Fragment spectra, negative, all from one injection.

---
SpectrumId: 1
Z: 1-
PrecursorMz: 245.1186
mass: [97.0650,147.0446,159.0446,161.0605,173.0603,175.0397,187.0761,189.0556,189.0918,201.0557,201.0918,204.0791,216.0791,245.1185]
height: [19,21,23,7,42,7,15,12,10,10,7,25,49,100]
assignment: [null,"C9H7O2- (loss of C6H10O)","C10H7O2- (loss of C5H10O)","C10H9O2- (loss of C5H8O)","C11H9O2- (loss of C4H8O)","C10H7O3- (loss of C5H10)","C12H11O2- (loss of C3H6O)","C11H9O3- (loss of C4H8)","C12H13O2- (loss of C3H4O)","C12H9O3- (loss of C3H8)","C13H13O2- (loss of C2H4O)","C12H12O3-•","C13H12O3-•","C15H17O3- (precursor)"]
Annotation: Ion formula C15H17O3-; adduct and structure open. Energy setting: 27.5.

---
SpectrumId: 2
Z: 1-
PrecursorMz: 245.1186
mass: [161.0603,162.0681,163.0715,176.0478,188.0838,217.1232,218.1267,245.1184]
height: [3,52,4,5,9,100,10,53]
assignment: [null,"C10H10O2-•",null,null,null,"C14H17O2- (loss of CO)",null,"C15H17O3- (precursor)"]
Annotation: Ion formula C15H17O3-; adduct and structure open. Energy setting: 27.5.

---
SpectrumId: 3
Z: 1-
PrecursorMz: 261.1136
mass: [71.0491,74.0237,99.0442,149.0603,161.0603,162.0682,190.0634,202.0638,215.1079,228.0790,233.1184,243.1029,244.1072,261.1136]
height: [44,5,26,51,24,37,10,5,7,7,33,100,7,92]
assignment: [null,null,null,"C9H9O2-","C10H9O2-","C10H10O2-•",null,null,"C14H15O2- (loss of CH2O2)",null,"C14H17O3- (loss of CO)","C15H15O3- (loss of H2O)",null,"C15H17O4- (precursor)"]
Annotation: Ion formula C15H17O4-; adduct and structure open. Energy setting: 27.5.

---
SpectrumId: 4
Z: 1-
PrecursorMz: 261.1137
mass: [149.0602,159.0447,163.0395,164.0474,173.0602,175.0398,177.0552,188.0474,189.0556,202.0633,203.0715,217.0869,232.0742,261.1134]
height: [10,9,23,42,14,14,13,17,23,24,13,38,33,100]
assignment: ["C9H9O2-","C10H7O2-","C9H7O3- (loss of C6H10O)","C9H8O3-•","C11H9O2- (loss of C4H8O2)","C10H7O3- (loss of C5H10O)","C10H9O3- (loss of C5H8O)","C11H8O3-•","C11H9O3- (loss of C4H8O)","C12H10O3-•","C12H11O3- (loss of C3H6O)","C13H13O3- (loss of C2H4O)","C13H12O4-•","C15H17O4- (precursor)"]
Annotation: Ion formula C15H17O4-; adduct and structure open. Energy setting: 27.5.

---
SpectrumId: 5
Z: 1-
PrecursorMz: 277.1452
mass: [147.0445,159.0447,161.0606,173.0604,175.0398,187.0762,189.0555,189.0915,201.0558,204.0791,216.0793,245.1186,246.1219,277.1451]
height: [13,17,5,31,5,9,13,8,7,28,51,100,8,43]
assignment: ["C9H7O2-","C10H7O2-","C10H9O2-","C11H9O2-","C10H7O3-","C12H11O2- (loss of C4H10O2)","C11H9O3- (loss of C5H12O)","C12H13O2- (loss of C4H8O2)",null,"C12H12O3-•","C13H12O3-•","C15H17O3- (loss of CH4O)",null,"C16H21O4- (precursor)"]
Annotation: Ion C16H21O4-, likely [M-H]- of C16H22O4; structure open. Energy setting: 27.5.

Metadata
Organism listed for the study: Lespedeza thunbergii subsp. Formosa
MS platform: Q Exactive
Dataset: Reference metabolome of Lespedeza thunbergii subsp. Formosa, several tissues, redundant spectra removed
